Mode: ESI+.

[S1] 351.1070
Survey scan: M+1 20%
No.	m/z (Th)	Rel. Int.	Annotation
1	119.0504	185
2	127.0412	33
3	147.0447	1000	C9H7O2+
4	148.0510	76
Composition C17H19O8+; not identified further. Class: Cinnamic acids and derivatives. It comes off at 0.4 min. CE 20.

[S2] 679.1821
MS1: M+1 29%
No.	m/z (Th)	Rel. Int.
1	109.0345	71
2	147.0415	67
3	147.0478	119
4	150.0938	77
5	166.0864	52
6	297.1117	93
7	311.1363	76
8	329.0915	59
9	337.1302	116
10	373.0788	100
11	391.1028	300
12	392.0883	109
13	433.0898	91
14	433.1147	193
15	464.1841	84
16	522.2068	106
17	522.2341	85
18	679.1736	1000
No confident match or formula. It comes off at 0.3 min. CE 20.

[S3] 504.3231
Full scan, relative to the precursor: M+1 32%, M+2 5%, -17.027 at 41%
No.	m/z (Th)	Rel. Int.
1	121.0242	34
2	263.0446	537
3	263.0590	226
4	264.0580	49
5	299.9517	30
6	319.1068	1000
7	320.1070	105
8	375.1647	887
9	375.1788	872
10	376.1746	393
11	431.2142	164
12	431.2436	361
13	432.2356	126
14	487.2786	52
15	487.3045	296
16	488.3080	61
No confident match or formula. It comes off at 1.8 min. CE 20.

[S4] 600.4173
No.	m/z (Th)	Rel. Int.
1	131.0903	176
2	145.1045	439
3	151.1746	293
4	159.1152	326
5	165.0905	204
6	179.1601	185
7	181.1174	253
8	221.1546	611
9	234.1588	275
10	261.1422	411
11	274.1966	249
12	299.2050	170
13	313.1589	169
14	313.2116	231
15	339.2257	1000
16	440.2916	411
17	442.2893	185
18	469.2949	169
Unassigned. It comes off at 2.9 min. CE 20.

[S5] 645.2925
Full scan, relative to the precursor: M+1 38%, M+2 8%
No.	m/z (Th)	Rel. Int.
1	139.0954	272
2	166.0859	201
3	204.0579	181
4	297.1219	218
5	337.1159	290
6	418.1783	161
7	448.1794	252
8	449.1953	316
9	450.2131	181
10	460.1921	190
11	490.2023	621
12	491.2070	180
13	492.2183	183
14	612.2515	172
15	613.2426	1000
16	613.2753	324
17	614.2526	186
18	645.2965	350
No confident match or formula. It comes off at 0.4 min. CE 20.

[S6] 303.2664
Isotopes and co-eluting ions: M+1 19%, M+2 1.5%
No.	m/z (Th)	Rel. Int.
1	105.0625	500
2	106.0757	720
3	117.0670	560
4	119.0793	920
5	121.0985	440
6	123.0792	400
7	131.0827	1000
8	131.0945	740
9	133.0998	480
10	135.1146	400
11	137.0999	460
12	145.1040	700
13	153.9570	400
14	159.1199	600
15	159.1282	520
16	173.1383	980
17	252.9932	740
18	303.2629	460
No annotation. It comes off at 2.4 min. CE 20.

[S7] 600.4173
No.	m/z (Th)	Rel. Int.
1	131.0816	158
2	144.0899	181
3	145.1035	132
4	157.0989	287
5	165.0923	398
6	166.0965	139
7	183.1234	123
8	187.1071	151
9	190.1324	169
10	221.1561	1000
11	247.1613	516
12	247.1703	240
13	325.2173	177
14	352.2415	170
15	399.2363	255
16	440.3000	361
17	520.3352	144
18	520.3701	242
Unassigned. It comes off at 2.9 min. CE 20.

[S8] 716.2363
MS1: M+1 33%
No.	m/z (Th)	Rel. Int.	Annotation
1	109.0287	68	C6H5O2+
2	127.0394	83	C6H7O3+
3	147.0447	1000	C9H7O2+
4	148.0458	83
5	149.0388	45
6	149.8568	85
7	169.0460	47
8	169.0540	34
9	255.0686	50
10	273.0743	427	C15H13O5+
11	274.0812	36
12	393.1158	270	C29H15NO+•
13	394.1109	30
14	394.1343	65	C15H24NO11+
15	687.2426	36
Composition C31H42NO18+; not identified further. Class: Carboxylic acids and derivatives. It comes off at 0.4 min. CE 20.

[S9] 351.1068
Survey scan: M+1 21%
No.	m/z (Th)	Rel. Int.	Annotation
1	119.0489	243	C8H7O+
2	127.0408	51
3	147.0450	1000	C9H7O2+
4	148.0483	97
Formula only (level 4): ion C17H19O8+; adduct uncertain. It comes off at 0.3 min. CE 20.

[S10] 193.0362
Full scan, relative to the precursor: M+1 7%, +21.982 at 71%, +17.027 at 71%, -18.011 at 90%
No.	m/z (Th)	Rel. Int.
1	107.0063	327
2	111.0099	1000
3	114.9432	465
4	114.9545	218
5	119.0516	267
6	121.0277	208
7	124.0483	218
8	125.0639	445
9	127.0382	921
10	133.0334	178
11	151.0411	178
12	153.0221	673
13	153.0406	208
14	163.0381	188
No confident match or formula. It comes off at 0.3 min. CE 20.

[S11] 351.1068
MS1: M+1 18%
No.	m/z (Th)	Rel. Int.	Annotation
1	119.0480	211
2	128.8320	40
3	147.0445	1000	C9H7O2+
4	148.0473	126
5	163.0397	47
Neutral formula C17H20O9 ([M+H-H2O]+); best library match [4-acetyloxy-2,5-dihydroxy-6-(hydroxymethyl)oxan-3-yl] (E)-3-(4-hydroxyphenyl)prop-2-enoate, SMILES CC(=O)OC1C(O)C(CO)OC(O)C1OC(=O)C=Cc1ccc(O)cc1. Isomers are not excluded. (Cinnamic acids and derivatives). It comes off at 0.2 min. CE 20.

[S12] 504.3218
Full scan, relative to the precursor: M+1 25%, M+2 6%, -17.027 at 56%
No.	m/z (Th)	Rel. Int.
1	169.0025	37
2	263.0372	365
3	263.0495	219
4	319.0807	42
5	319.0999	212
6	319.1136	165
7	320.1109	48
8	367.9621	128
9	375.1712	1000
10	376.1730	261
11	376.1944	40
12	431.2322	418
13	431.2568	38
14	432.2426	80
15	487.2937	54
No confident match or formula. It comes off at 1.8 min. CE 20.

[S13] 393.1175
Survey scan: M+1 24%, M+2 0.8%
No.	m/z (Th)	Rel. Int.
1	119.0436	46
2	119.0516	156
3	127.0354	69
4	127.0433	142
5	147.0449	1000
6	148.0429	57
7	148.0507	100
No annotation. It comes off at 0.4 min. CE 20.

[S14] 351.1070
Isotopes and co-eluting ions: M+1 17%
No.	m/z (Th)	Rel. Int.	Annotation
1	119.0505	185
2	147.0447	1000	C9H7O2+
3	148.0474	113
Precursor ion composition C17H19O8+; no structure assigned. It comes off at 0.4 min. CE 20.

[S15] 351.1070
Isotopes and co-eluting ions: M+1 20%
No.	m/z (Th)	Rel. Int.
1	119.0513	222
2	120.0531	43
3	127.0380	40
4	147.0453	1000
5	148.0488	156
Formula only (level 4): ion C17H19O8+; adduct uncertain. It comes off at 0.3 min. CE 20.

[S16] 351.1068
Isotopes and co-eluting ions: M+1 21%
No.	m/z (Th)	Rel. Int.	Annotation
1	119.0489	248	C8H7O+
2	127.0401	44
3	147.0444	1000	C9H7O2+
4	148.0479	109
5	193.0492	31
Composition C17H19O8+; not identified further. Class: Cinnamic acids and derivatives. It comes off at 0.3 min. CE 20.

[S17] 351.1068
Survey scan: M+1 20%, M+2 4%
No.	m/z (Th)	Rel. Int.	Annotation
1	119.0494	211	C8H7O+
2	127.0392	39	C6H7O3+
3	147.0451	1000
4	148.0486	108
[M+H-H2O]+, C17H20O9, CC(=O)OC1C(O)C(CO)OC(O)C1OC(=O)C=Cc1ccc(O)cc1, [4-acetyloxy-2,5-dihydroxy-6-(hydroxymethyl)oxan-3-yl] (E)-3-(4-hydroxyphenyl)prop-2-enoate [level 2] No standard was run, so an isomer is possible. Compound class: Phenylpropanoids and polyketides > Cinnamic acids and derivatives. It comes off at 0.3 min. CE 20.

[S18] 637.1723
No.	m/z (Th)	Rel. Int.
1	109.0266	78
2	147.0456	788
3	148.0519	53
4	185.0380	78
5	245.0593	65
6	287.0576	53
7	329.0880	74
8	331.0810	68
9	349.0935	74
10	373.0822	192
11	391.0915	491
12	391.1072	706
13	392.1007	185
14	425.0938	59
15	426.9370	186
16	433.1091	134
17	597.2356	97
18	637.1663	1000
Unknown. It comes off at 0.2 min. CE 20.

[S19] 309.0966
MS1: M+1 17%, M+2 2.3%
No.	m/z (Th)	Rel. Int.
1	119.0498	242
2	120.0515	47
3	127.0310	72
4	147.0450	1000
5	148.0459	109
Unknown. It comes off at 0.3 min. CE 20.

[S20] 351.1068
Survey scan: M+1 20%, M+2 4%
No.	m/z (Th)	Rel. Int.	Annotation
1	119.0504	219
2	127.0393	35
3	147.0449	1000	C9H7O2+
4	148.0479	149
Composition C17H19O8+; not identified further. Class: Cinnamic acids and derivatives. It comes off at 0.3 min. CE 20.

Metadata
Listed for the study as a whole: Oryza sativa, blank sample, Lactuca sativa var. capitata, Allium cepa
MS platform: Waters Xevo G2 Q-Tof
Sample metadata: tissue: fruit; organism: Prunus mume
Data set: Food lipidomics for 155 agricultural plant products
